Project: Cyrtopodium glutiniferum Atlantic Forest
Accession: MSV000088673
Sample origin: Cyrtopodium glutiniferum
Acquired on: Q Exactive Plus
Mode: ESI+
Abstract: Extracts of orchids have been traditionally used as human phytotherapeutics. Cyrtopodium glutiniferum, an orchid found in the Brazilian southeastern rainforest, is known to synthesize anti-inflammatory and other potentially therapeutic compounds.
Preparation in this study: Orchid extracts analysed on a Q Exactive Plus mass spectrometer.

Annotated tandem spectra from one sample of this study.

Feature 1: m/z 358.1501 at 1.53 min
    70.066 14 C4H8N+
    81.034 7 C5H5O+
    88.040 7 C3H6NO2+
    90.056 23 C3H8NO2+
    97.029 14 C5H5O2+
    102.056 14 C4H8NO2+
    107.050 100 C7H7O+
    110.072 31
    121.065 53 C8H9O+
    127.039 9 C6H7O3+
    128.071 7 C6H10NO2+
    188.092 13 C8H14NO4+ (loss of C8H10O4)
    216.087 45 C9H14NO5+ (loss of C7H10O3)
    220.082 7 C8H14NO6+ (loss of C8H10O2)
    234.098 87 C9H16NO6+ (loss of C7H8O2)
    235.101 6
    235.120 11
    252.108 19 C9H18NO7+ (loss of C7H6O)
    253.093 20 C9H17O8+ (loss of C7H7N)
    340.140 40 C16H22NO7+ (loss of H2O)
    341.137 11
    358.152 35 C16H24NO8+ precursor
Call: Composition C16H24NO8+; not identified further. Estimated probability 0.99.

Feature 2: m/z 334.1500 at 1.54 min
    69.034 16 C4H5O+
    70.066 32 C4H8N+
    84.082 21 C5H10N+
    85.029 15 C4H5O2+
    86.061 11 C4H8NO+
    86.097 11 C5H12N+
    87.045 34 C4H7O2+
    96.082 11 C6H10N+
    98.060 11 C5H8NO+
    107.050 31 C7H7O+
    121.065 34 C8H9O+
    124.076 11 C7H10NO+
    126.092 13 C7H12NO+
    136.076 13 C8H10NO+ (loss of C6H14O7)
    154.087 36 C8H12NO2+ (loss of C6H12O6)
    158.082 13 C7H12NO3+ (loss of C7H12O5)
    172.097 89 C8H14NO3+ (loss of C6H10O5)
    173.100 10
    228.087 10 C10H14NO5+ (loss of C4H10O3)
    244.118 23 C11H18NO5+ (loss of C3H6O3)
    316.138 17
    334.152 100 C14H24NO8+ precursor
Call: Composition C14H24NO8+; not identified further. Estimated probability 0.97.

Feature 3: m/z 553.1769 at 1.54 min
    69.034 30 C4H5O+
    70.066 7
    81.034 41 C5H5O+
    85.029 83 C4H5O2+
    97.029 33 C5H5O2+
    99.045 15 C5H7O2+
    107.050 62 C7H7O+
    108.053 7
    109.029 35 C6H5O2+
    121.065 24 C8H9O+
    122.069 8
    127.039 64 C6H7O3+
    138.091 8
    145.050 11 C6H9O4+
    151.087 27
    153.041 19 C4H9O6+
    187.061 100 C8H11O5+
    193.098 15
    205.071 12 C8H13O6+
    229.119 58
    259.083 8
    553.185 12 C22H33O16+ precursor
Call: Composition C22H33O16+; not identified further. Estimated probability 0.97.

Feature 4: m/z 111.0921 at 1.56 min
    55.019 1
    55.055 5 C4H7+ (loss of C2H4N2)
    56.050 1
    65.039 1
    67.055 4 C5H7+ (loss of CH4N2)
    68.050 7 C4H6N+ (loss of C2H5N)
    69.034 4
    69.071 2 C5H9+ (loss of CH2N2)
    70.066 32 C4H8N+ (loss of C2H3N)
    82.053 2
    83.050 10
    83.061 2 C4H7N2+ (loss of C2H4)
    84.045 1
    84.081 5 C5H10N+ (loss of HCN)
    94.029 7
    94.066 14 C6H8N+ (loss of NH3)
    95.050 2
    95.061 4 C5H7N2+ (loss of CH4)
    96.045 3
    111.092 100 C6H11N2+ precursor
Call: Composition C6H11N2+; not identified further. Estimated probability 0.98.

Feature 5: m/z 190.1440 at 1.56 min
    58.066 18 C3H8N+ (loss of C6H12O3)
    60.045 8 C2H6NO+ (loss of C7H14O2)
    69.034 16 C4H5O+ (loss of C5H15NO2)
    69.071 11 C5H9+ (loss of C4H11NO3)
    72.082 18 C4H10N+ (loss of C5H10O3)
    73.066 8 C4H9O+ (loss of C5H11NO2)
    84.045 9 C4H6NO+ (loss of C5H14O2)
    84.081 9 C5H10N+ (loss of C4H10O3)
    85.065 15 C5H9O+ (loss of C4H11NO2)
    86.061 6 C4H8NO+ (loss of C5H12O2)
    86.097 10 C5H12N+ (loss of C4H8O3)
    100.040 48 C4H6NO2+ (loss of C5H14O)
    112.040 7
    112.076 8 C6H10NO+ (loss of C3H10O2)
    126.128 26 C8H16N+ (loss of CH2O2 + H2O)
    130.050 9
    144.139 100 C8H18NO+ (loss of CH2O2)
    145.142 15
    154.087 8
    172.061 6
    172.097 28
    190.145 20 C9H20NO3+ precursor
Call: Ion C9H20NO3+, likely [M+H]+ of C9H19NO3; structure open. Class: Carboxylic acids and derivatives. Estimated probability 0.96.
Chance of each structure for C9H19NO3 [M+H]+: 0.10 CCC(C)C(NC(C)CO)C(=O)O | 0.90 not listed

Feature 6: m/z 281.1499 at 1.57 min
    70.066 19 C4H8N+
    85.029 5 C4H5O2+ (loss of C10H16N2O2)
    85.066 7 C5H9O+ (loss of C9H12N2O3)
    87.045 7 C4H7O2+ (loss of C10H14N2O2)
    93.070 6 C7H9+ (loss of C7H12N2O4)
    103.076 3
    107.050 28 C7H7O+ (loss of C7H14N2O3)
    112.076 24 C6H10NO+ (loss of C8H11NO3)
    116.071 4
    121.065 100 C8H9O+ (loss of C6H12N2O3)
    127.040 4 C6H7O3+ (loss of C8H14N2O)
    129.103 4
    137.060 6 C8H9O2+ (loss of C6H12N2O2)
    144.066 5 C6H10NO3+ (loss of C8H11NO)
    145.050 3
    150.092 4
    162.077 6 C6H12NO4+ (loss of C8H9N)
    175.108 37 C7H15N2O3+ (loss of C7H6O)
    263.103 5
    264.085 6
    264.126 5
    281.149 14 C14H21N2O4+ precursor
Call: Ion C14H21N2O4+, likely [M+H]+ of C14H20N2O4; structure open. Estimated probability 0.97.

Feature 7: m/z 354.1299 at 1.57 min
    70.029 9 C3H4NO+
    70.066 9 C4H8N+
    84.082 7 C5H10N+
    87.056 42 C3H7N2O+
    88.040 7 C3H6NO2+
    107.050 98 C7H7O+
    108.053 8
    124.040 18 C6H6NO2+
    126.019 8 C5H4NO3+
    134.045 8 C4H8NO4+
    143.045 12 C5H7N2O3+
    150.019 9 C7H4NO3+
    168.030 19 C7H6NO4+ (loss of C8H14N2O3)
    171.040 14 C6H7N2O4+ (loss of C9H13NO3)
    185.056 6 C7H9N2O4+ (loss of C8H11NO3)
    189.051 33 C6H9N2O5+ (loss of C9H11NO2)
    213.051 9 C8H9N2O5+ (loss of C7H11NO2)
    214.035 29 C8H8NO6+ (loss of C7H12N2O)
    231.062 31 C8H11N2O6+ (loss of C7H9NO)
    248.088 100 C8H14N3O6+ (loss of C7H6O)
    249.092 15
    354.125 19
Call: Ion C15H20N3O7+, likely [M+H]+ of C15H19N3O7; structure open. Estimated probability 0.99.

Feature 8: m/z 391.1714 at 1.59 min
    57.071 8 C4H9+
    69.034 8 C4H5O+
    70.066 5 C4H8N+
    71.086 15 C5H11+
    72.081 4
    81.034 13 C5H5O+
    85.029 16 C4H5O2+
    97.029 10 C5H5O2+
    99.045 4
    107.050 9 C7H7O+
    109.029 10 C6H5O2+
    127.039 16 C6H7O3+
    149.024 100 C8H5O3+
    150.027 6
    151.087 7 C8H11N2O+
    167.034 12 C8H7O4+
    187.060 18 C8H11O5+
    193.098 4 C10H13N2O2+ (loss of C6H14O7)
    229.119 12 C10H17N2O4+ (loss of C6H10O5)
    286.102 3
    374.143 6
    391.171 11 C16H27N2O9+ precursor
Call: Ion formula probably C16H27N2O9+. Another ion of the same compound would help confirm this. Estimated probability 0.68.

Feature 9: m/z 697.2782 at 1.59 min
    81.034 6 C5H5O+
    84.045 69 C4H6NO+
    85.029 10 C4H5O2+
    96.045 12 C5H6NO+
    98.060 11 C5H8NO+
    102.055 25 C4H8NO2+
    109.029 8 C6H5O2+
    116.071 27 C5H10NO2+
    126.055 64 C6H8NO2+
    127.039 9 C6H7O3+
    130.050 27 C5H8NO3+
    138.055 97 C7H8NO2+
    139.059 7
    144.066 31 C6H10NO3+
    148.061 92 C5H10NO4+
    168.066 21 C8H10NO3+
    186.077 13 C8H12NO4+
    291.119 43
    301.139 11
    329.135 41 C14H21N2O7+
    476.189 100 C19H30N3O11+
    477.192 26
Call: Ion C27H45N4O17+, likely [M+H]+ of C27H44N4O17; structure open. Estimated probability 0.87.
Chance of each structure for C27H44N4O17 [M+H]+: 0.46 (NAG)(NAM)-Ae, CC(=O)NC1C(OC2C(CO)OC(O)C(NC(C)=O)C2OC(C)C(=O)NC(C)C(=O)NC(CCC(=O)O)C(=O)O)OC(CO)C(O)C1O | 0.54 not listed

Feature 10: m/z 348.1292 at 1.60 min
    58.066 8
    69.034 33 C4H5O+
    70.066 10
    81.034 37 C5H5O+
    83.013 8 C4H3O2+
    84.081 20
    85.029 85 C4H5O2+
    97.029 30 C5H5O2+
    99.045 16 C5H7O2+
    107.050 7 C7H7O+
    109.029 22 C6H5O2+
    123.045 11 C7H7O2+
    127.039 52 C6H7O3+
    130.087 13
    145.050 10 C6H9O4+
    173.045 17 C7H9O5+ (loss of C7H13NO4)
    187.061 100 C8H11O5+ (loss of C6H11NO4)
    218.150 12
    245.039 8
    259.054 8
    304.112 8
    331.096 12
Call: Composition C14H22NO9+; not identified further. Estimated probability 0.99.

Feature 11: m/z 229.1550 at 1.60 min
    60.082 3 C3H10N+ (loss of C8H11NO3)
    70.066 18 C4H8N+ (loss of C7H13NO3)
    81.034 5 C5H5O+ (loss of C6H16N2O2)
    86.061 19 C4H8NO+ (loss of C7H13NO2)
    97.029 7 C5H5O2+ (loss of C6H16N2O)
    98.061 25 C5H8NO+ (loss of C6H13NO2)
    99.045 3 C5H7O2+ (loss of C6H14N2O)
    110.060 6 C6H8NO+ (loss of C5H13NO2)
    114.056 3 C5H8NO2+ (loss of C6H13NO)
    124.076 9 C7H10NO+ (loss of C4H11NO2)
    127.040 5 C6H7O3+ (loss of C5H14N2)
    142.087 24 C7H12NO2+ (loss of C4H9NO)
    151.123 3 C9H15N2+ (loss of C2H6O3)
    152.071 3 C8H10NO2+ (loss of C3H11NO)
    163.086 3 C9H11N2O+ (loss of C2H10O2)
    166.087 4 C9H12NO2+ (loss of C2H9NO)
    170.082 3 C8H12NO3+ (loss of C3H9N)
    182.081 4
    184.097 6 C9H14NO3+ (loss of C2H7N)
    194.082 10
    212.092 11
    229.155 100 C11H21N2O3+ precursor
Call: Ion formula probably C11H21N2O3+. Estimated probability 0.59.

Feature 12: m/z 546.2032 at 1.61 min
    61.029 5 C2H5O2+
    69.034 21 C4H5O+
    81.034 16 C5H5O+
    84.082 8
    85.029 62 C4H5O2+
    86.097 9
    97.029 18 C5H5O2+
    99.045 9 C5H7O2+
    109.029 41 C6H5O2+
    127.039 48 C6H7O3+
    129.103 10
    133.061 6
    145.050 24 C6H9O4+
    154.087 5 C8H12NO2+
    163.060 35 C6H11O5+
    187.061 100 C8H11O5+
    188.063 10
    205.071 76 C8H13O6+
    206.075 8
    325.113 8 C12H21O10+
    331.104 6
    349.114 15 C14H21O10+ (loss of C6H15NO6)
Call: Ion C20H36NO16+, likely [M+NH4]+ of C20H32O16; structure open. Estimated probability 0.93.

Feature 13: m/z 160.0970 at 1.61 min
    70.066 1
    84.081 2 C5H10N+ (loss of C2H4O3)
    96.081 1
    98.097 43 C6H12N+ (loss of CH2O3)
    99.100 4
    114.092 2 C6H12NO+ (loss of CH2O2)
    124.039 2
    130.087 1
    132.044 2
    142.087 5 C7H12NO2+ (loss of H2O)
    160.097 100 C7H14NO3+ precursor
Call: Ion C7H14NO3+, likely [M+H]+ of C7H13NO3; structure open. Estimated probability 0.89.
Chance of each structure for C7H13NO3 [M+H]+: 0.10 7-amino-3-oxoheptanoic acid, NCCCCC(=O)CC(=O)O | 0.90 not listed

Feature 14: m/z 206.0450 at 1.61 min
    80.050 22
    95.061 6
    99.008 4
    108.045 100 C6H6NO+ (loss of C4H2O3)
    109.048 10
    120.045 3
    132.045 3
    160.040 9 C9H6NO2+ (loss of CH2O2)
    162.103 4
    178.050 17 C9H8NO3+ (loss of CO)
    179.054 3
    189.103 4
    206.045 3 C10H8NO4+ precursor
Call: Composition C10H8NO4+; not identified further. Estimated probability 0.99.

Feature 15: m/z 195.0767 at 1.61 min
    72.045 18 C3H6NO+ (loss of C6H5NO2)
    80.050 100 C5H6N+ (loss of C4H5NO3)
    81.053 8
    87.045 8 C4H7O2+ (loss of C5H4N2O)
    92.050 7 C6H6N+ (loss of C3H5NO3)
    96.081 6 C6H10N+ (loss of C3HNO3)
    106.066 18 C7H8N+ (loss of C2H3NO3)
    110.061 10 C6H8NO+ (loss of C3H3NO2)
    111.045 8 C6H7O2+ (loss of C3H4N2O)
    122.060 20 C7H8NO+ (loss of C2H3NO2)
    124.076 7 C7H10NO+ (loss of C2HNO2)
    125.060 9 C7H9O2+ (loss of C2H2N2O)
    134.060 13 C8H8NO+ (loss of CH3NO2)
    136.040 37 C7H6NO2+ (loss of C2H5NO)
    149.060 7
    150.055 15 C8H8NO2+ (loss of CH3NO)
    153.055 16 C8H9O3+ (loss of CH2N2)
    166.050 10 C8H8NO3+ (loss of CH3N)
    178.050 40 C9H8NO3+ (loss of NH3)
    178.085 7
    179.054 6
    195.076 11 C9H11N2O3+ precursor
Call: Composition C9H11N2O3+; not identified further. Estimated probability 0.98.

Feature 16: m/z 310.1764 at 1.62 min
    67.055 13 C5H7+
    70.066 100 C4H8N+
    71.069 5
    83.050 6 C5H7O+
    84.081 5 C5H10N+
    85.029 8 C4H5O2+
    85.065 10 C5H9O+
    95.050 11 C6H7O+
    98.061 19 C5H8NO+
    107.050 7 C7H7O+
    113.060 17 C6H9O2+ (loss of C9H15N3O2)
    116.071 21 C5H10NO2+ (loss of C10H14N2O2)
    126.055 15 C6H8NO2+ (loss of C9H16N2O2)
    126.092 5 C7H12NO+ (loss of C8H12N2O3)
    131.071 63 C6H11O3+ (loss of C9H13N3O)
    132.074 6
    189.124 4 C8H17N2O3+ (loss of C7H7NO)
    195.113 9 C10H15N2O2+ (loss of C5H9NO2)
    213.124 56 C10H17N2O3+ (loss of C5H7NO)
    214.127 7
    293.118 5
    310.177 54 C15H24N3O4+ precursor
Call: Ion C15H24N3O4+, likely [M+H]+ of C15H23N3O4; structure open. Class: Polypeptides. Estimated probability 1.00.
Chance of each structure for C15H23N3O4 [M+H]+: 0.50 Pro-Pro-Pro, O=C(O)C1CCCN1C(=O)C1CCCN1C(=O)C1CCCN1 | 0.50 not listed

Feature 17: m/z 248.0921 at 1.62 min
    69.034 9 C4H5O+ (loss of C9H9NO3)
    85.029 19 C4H5O2+ (loss of C9H9NO2)
    86.061 13 C4H8NO+ (loss of C9H6O3)
    87.045 16 C4H7O2+ (loss of C9H7NO2)
    96.069 9
    97.029 13 C5H5O2+ (loss of C8H9NO2)
    98.061 16 C5H8NO+ (loss of C8H6O3)
    108.045 30 C6H6NO+ (loss of C7H8O3)
    109.077 9
    123.044 72 C7H7O2+ (loss of C6H7NO2)
    126.055 100 C6H8NO2+ (loss of C7H6O2)
    127.040 7 C6H7O3+ (loss of C7H7NO)
    127.059 7
    128.071 8 C6H10NO2+ (loss of C7H4O2)
    130.065 11 C9H8N+ (loss of C4H6O4)
    157.076 12
    158.060 9 C10H8NO+ (loss of C3H6O3)
    159.068 8
    230.105 9
    230.139 21
    231.077 20
    248.092 29 C13H14NO4+ precursor
Call: Ion formula probably C13H14NO4+. Estimated probability 0.79.

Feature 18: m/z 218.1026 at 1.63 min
    70.066 29 C4H8N+ (loss of C5H8O5)
    84.081 73 C5H10N+ (loss of C4H6O5)
    85.029 50 C4H5O2+ (loss of C5H11NO3)
    86.061 40 C4H8NO+ (loss of C5H8O4)
    96.045 41 C5H6NO+ (loss of C4H10O4)
    98.061 25 C5H8NO+ (loss of C4H8O4)
    112.076 28 C6H10NO+ (loss of C3H6O4)
    117.055 23 C5H9O3+ (loss of C4H7NO2)
    123.044 37 C7H7O2+ (loss of C2H9NO3)
    126.092 31 C7H12NO+ (loss of C2H4O4)
    140.071 27 C7H10NO2+ (loss of C2H6O3)
    144.102 45 C7H14NO2+ (loss of C2H2O3)
    158.082 34 C7H12NO3+ (loss of C2H4O2)
    172.097 88 C8H14NO3+ (loss of CH2O2)
    174.055 35
    176.092 27 C7H14NO4+ (loss of C2H2O)
    178.050 34
    182.082 25 C9H12NO3+ (loss of 2 H2O)
    200.092 100 C9H14NO4+ (loss of H2O)
    200.128 72
    201.102 23
    218.102 47 C9H16NO5+ precursor
Call: Ion C9H16NO5+, likely [M+H]+ of C9H15NO5; structure open. Estimated probability 0.92.

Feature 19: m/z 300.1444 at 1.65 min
    70.066 3
    87.045 3
    88.076 3
    93.070 4 C7H9+
    96.045 2
    103.055 3
    121.065 100 C8H9O+ (loss of C6H13NO5)
    122.068 10
    127.039 7 C6H7O3+ (loss of C8H15NO3)
    137.060 4 C8H9O2+ (loss of C6H13NO4)
    138.092 3
    144.066 3
    150.092 9 C9H12NO+ (loss of C5H10O5)
    156.102 4 C8H14NO2+ (loss of C6H8O4)
    162.076 6 C6H12NO4+ (loss of C8H10O2)
    174.113 17 C8H16NO3+ (loss of C6H6O3)
    175.116 2
    264.123 6 C14H18NO4+ (loss of 2 H2O)
    282.134 69
    283.137 14
    300.144 30 C14H22NO6+ precursor
Call: Ion C14H22NO6+, likely [M+H]+ of C14H21NO6; structure open. Estimated probability 0.98.
Chance of each structure for C14H21NO6 [M+H]+: 0.06 Oc1ccc(CCNCC2(O)OCC(O)C(O)C2O)cc1 (in silico) | 0.05 OCC1OC(O)(CNCCc2ccc(O)cc2)C(O)C1O (in silico) | 0.89 not listed

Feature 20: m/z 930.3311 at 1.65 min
    69.034 25 C4H5O+
    81.034 25 C5H5O+
    85.029 73 C4H5O2+
    97.029 36 C5H5O2+
    99.045 16 C5H7O2+
    109.029 97 C6H5O2+
    110.032 6
    127.039 83 C6H7O3+
    145.050 26 C6H9O4+
    163.060 24 C6H11O5+
    169.050 9 C8H9O4+
    187.060 100 C8H11O5+
    188.064 7
    205.071 66 C8H13O6+
    247.082 81 C10H15O7+
    248.085 8
    325.114 12 C12H21O10+
    331.103 7
    349.114 18 C14H21O10+
    367.124 11 C14H23O11+
    391.124 16 C16H23O11+
    409.135 6 C16H25O12+
Call: Ion C34H60NO28+, likely [M+NH4]+ of C34H56O28; structure open. Class: Organooxygen compounds. Estimated probability 0.93.
